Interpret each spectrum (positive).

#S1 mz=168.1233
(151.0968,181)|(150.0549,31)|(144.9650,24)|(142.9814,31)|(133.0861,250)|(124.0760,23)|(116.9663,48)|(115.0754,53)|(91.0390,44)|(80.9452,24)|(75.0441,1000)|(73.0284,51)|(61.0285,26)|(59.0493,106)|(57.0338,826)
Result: C6H18NO4+; most likely C6H14O4 as [M+NH4]+. No structure assigned. Confidence 0.96. RT = 64 s.
Peak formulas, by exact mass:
151.0968 C6H15O4+ (NH3 lost)
133.0861 C6H13O3+ (H2O + NH3 lost)
115.0754 C6H11O2+ (2 H2O + NH3 lost)
91.0390 C3H7O3+ (C3H11NO lost)
75.0441 C3H7O2+ (C3H11NO2 lost)
73.0284 C3H5O2+ (C3H13NO2 lost)
59.0493 C3H7O+
57.0338 C3H5O+

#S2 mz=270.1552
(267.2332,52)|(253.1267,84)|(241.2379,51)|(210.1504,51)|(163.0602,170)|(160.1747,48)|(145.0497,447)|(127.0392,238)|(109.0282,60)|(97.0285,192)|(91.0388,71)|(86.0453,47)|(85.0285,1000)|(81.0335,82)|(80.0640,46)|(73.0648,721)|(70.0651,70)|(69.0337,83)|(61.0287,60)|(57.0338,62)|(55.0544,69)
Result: C10H24NO7+; most likely C10H20O7 as [M+NH4]+. No structure assigned. Confidence 0.98. RT = 85 s.
Peak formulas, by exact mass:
145.0497 C6H9O4+
127.0392 C6H7O3+
109.0282 C6H5O2+
97.0285 C5H5O2+
91.0388 C3H7O3+
85.0285 C4H5O2+
81.0335 C5H5O+
73.0648 C4H9O+
69.0337 C4H5O+
61.0287 C2H5O2+
57.0338 C3H5O+
55.0544 C4H7+
Candidates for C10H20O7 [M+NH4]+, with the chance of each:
2,3-Butanediol glucoside, CC(O)C(C)OC1OC(CO)C(O)C(O)C1O (8%)
2-(3-hydroxybutoxy)-6-(hydroxymethyl)oxane-3,4,5-triol, CC(O)CCOC1OC(CO)C(O)C(O)C1O (5%)
not listed (87%)

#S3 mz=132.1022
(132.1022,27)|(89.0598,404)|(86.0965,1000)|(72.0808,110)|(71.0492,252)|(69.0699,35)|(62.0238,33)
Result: Composition C6H14NO2+; not identified further. Class: Carboxylic acids and derivatives. Possibly formed in the source. Confidence 1.00. RT = 79 s.
Peak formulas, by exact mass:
132.1022 C6H14NO2+ (precursor)
89.0598 C4H9O2+ (C2H5N lost)
86.0965 C5H12N+ (CH2O2 lost)
72.0808 C4H10N+ (C2H4O2 lost)
71.0492 C4H7O+ (C2H7NO lost)

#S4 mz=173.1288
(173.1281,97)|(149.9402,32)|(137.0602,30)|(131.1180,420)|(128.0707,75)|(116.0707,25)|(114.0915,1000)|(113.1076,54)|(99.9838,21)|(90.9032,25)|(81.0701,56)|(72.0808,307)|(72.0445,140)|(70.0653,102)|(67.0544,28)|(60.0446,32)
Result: Neutral formula C8H16N2O2 ([M+H]+); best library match N-(4-acetamidobutyl)acetamide, SMILES CC(=O)NCCCCNC(C)=O. Belongs to Organic acids and derivatives / Carboxylic acids and derivatives. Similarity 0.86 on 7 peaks. RT = 81 s.
Peak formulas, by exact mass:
173.1281 C8H17N2O2+ (precursor)
131.1180 C6H15N2O+ (C2H2O lost)
116.0707 C5H10NO2+ (C3H7N lost)
114.0915 C6H12NO+ (piece *CCCCNC(C)=O)
113.1076 C6H13N2+ (C2H4O2 lost)
72.0808 C4H10N+
72.0445 C3H6NO+
70.0653 C4H8N+
60.0446 C2H6NO+

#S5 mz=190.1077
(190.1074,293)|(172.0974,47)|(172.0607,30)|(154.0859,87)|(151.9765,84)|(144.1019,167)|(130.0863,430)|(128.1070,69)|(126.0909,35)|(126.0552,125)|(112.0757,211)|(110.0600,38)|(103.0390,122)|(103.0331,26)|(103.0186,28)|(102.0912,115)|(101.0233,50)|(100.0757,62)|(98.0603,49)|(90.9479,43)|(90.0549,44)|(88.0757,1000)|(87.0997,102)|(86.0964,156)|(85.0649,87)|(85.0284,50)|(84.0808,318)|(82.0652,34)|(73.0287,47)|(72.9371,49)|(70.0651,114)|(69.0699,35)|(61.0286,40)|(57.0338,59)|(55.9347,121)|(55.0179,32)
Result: Composition C8H16NO4+; not identified further. Confidence 0.98. RT = 67 s.
Peak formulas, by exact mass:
190.1074 C8H16NO4+ (precursor)
172.0974 C8H14NO3+ (H2O lost)
154.0859 C8H12NO2+ (2 H2O lost)
144.1019 C7H14NO2+ (CH2O2 lost)
130.0863 C6H12NO2+ (C2H4O2 lost)
128.1070 C7H14NO+ (CH2O3 lost)
126.0552 C6H8NO2+ (C2H8O2 lost)
112.0757 C6H10NO+ (C2H6O3 lost)
103.0390 C4H7O3+ (C4H9NO lost)
102.0912 C5H12NO+ (C3H4O3 lost)
101.0233 C4H5O3+ (C4H11NO lost)
100.0757 C5H10NO+ (C3H6O3 lost)
98.0603 C5H8NO+ (C3H8O3 lost)
90.0549 C3H8NO2+
88.0757 C4H10NO+
86.0964 C5H12N+
85.0649 C5H9O+
85.0284 C4H5O2+
84.0808 C5H10N+
73.0287 C3H5O2+
70.0651 C4H8N+
57.0338 C3H5O+

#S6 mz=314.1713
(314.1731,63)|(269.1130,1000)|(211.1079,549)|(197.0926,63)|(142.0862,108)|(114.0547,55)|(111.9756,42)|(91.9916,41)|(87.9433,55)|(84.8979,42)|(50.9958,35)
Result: Composition C14H24N3O5+; not identified further. Confidence 0.95. RT = 84 s.
Peak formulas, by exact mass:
314.1731 C14H24N3O5+ (precursor)
269.1130 C12H17N2O5+ (C2H7N lost)
211.1079 C10H15N2O3+
197.0926 C9H13N2O3+
142.0862 C7H12NO2+
114.0547 C5H8NO2+

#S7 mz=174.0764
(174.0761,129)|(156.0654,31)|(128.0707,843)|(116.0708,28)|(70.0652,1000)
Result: C7H12NO4+; most likely C7H11NO4 as [M+H]+. No structure assigned. Class: Carboxylic acids and derivatives. Confidence 0.94. RT = 79 s.
Peak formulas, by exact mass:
174.0761 C7H12NO4+ (precursor)
128.0707 C6H10NO2+ (CH2O2 lost)
70.0652 C4H8N+

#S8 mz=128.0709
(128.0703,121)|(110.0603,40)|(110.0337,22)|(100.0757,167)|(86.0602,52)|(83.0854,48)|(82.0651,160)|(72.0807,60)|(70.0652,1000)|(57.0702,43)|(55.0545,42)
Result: Level 3: related to the [M+H]+ ion of N-acetylproline, CC(=O)N1CCCC1C(=O)O, with -CH2O (-30.0106 Da). Formula C6H9NO2, [M+H]+. Treat the relationship as a lead only. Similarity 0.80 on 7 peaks. May be an in-source fragment of S7. RT = 78 s.
Peak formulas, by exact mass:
128.0703 C6H10NO2+ (precursor)
110.0603 C6H8NO+ (H2O lost)
86.0602 C4H8NO+ (C2H2O lost)
82.0651 C5H8N+ (CH2O2 lost)
72.0807 C4H10N+ (C2O2 lost)
70.0652 C4H8N+ (C2H2O2 lost)
57.0702 C4H9+ (C2HNO2 lost)
55.0545 C4H7+ (C2H3NO2 lost)

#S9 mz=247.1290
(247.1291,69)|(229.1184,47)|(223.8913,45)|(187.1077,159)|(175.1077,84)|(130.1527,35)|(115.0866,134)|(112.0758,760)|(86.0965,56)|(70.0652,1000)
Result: C10H19N2O5+; most likely C10H18N2O5 as [M+H]+. No structure assigned. Class: Carboxylic acids and derivatives. Confidence 0.97. RT = 70 s.
Peak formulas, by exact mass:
247.1291 C10H19N2O5+ (precursor)
229.1184 C10H17N2O4+ (H2O lost)
187.1077 C8H15N2O3+ (C2H4O2 lost)
175.1077 C7H15N2O3+ (C3H4O2 lost)
115.0866 C5H11N2O+
112.0758 C6H10NO+
86.0965 C5H12N+
70.0652 C4H8N+
Candidates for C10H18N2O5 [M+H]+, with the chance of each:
CC(=O)NCCCC(NC(=O)C(C)O)C(=O)O (in silico) (11%)
CC(=O)NC(CCCNC(=O)C(C)O)C(=O)O (in silico) (5%)
not listed (84%)

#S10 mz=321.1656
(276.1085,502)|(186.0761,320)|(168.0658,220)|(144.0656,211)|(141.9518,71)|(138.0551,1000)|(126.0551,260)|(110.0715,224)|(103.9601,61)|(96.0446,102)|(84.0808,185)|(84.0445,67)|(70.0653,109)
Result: Composition C13H25N2O7+; not identified further. Class: Organooxygen compounds. Confidence 1.00. RT = 84 s.
Peak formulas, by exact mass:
276.1085 C11H18NO7+ (C2H7N lost)
186.0761 C8H12NO4+
168.0658 C8H10NO3+
144.0656 C6H10NO3+
138.0551 C7H8NO2+
126.0551 C6H8NO2+
96.0446 C5H6NO+
84.0808 C5H10N+
84.0445 C4H6NO+
70.0653 C4H8N+

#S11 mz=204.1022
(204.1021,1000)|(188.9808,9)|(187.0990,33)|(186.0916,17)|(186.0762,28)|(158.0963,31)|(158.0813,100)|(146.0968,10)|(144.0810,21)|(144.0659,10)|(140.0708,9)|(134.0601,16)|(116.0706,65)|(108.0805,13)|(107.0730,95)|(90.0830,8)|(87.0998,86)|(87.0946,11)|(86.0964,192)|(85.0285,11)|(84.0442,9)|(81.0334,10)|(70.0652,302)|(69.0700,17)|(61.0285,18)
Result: Composition C12H14NO2+; not identified further. Confidence 0.98. RT = 66 s.
Peak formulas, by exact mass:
204.1021 C12H14NO2+ (precursor)
187.0990 C12H13NO+•
186.0916 C12H12NO+ (H2O lost)
158.0963 C11H12N+ (CH2O2 lost)
144.0810 C10H10N+ (C2H4O2 lost)
134.0601 C8H8NO+ (C4H6O lost)
116.0706 C5H10NO2+ (C7H4 lost)
108.0805 C7H10N+ (C5H4O2 lost)
107.0730 C7H9N+•
70.0652 C4H8N+
69.0700 C5H9+
61.0285 C2H5O2+

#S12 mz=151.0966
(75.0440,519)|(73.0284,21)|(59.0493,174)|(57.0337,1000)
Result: Composition C6H15O4+; not identified further. Confidence 1.00. RT = 64 s.
Peak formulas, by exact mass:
75.0440 C3H7O2+ (C3H8O2 lost)
59.0493 C3H7O+ (C3H8O3 lost)
57.0337 C3H5O+ (C3H10O3 lost)

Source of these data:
Species: Homo sapiens
Mass spectrometer: Q Exactive
Treatment: before Trikafta
Clinical group: cystic fibrosis
Project: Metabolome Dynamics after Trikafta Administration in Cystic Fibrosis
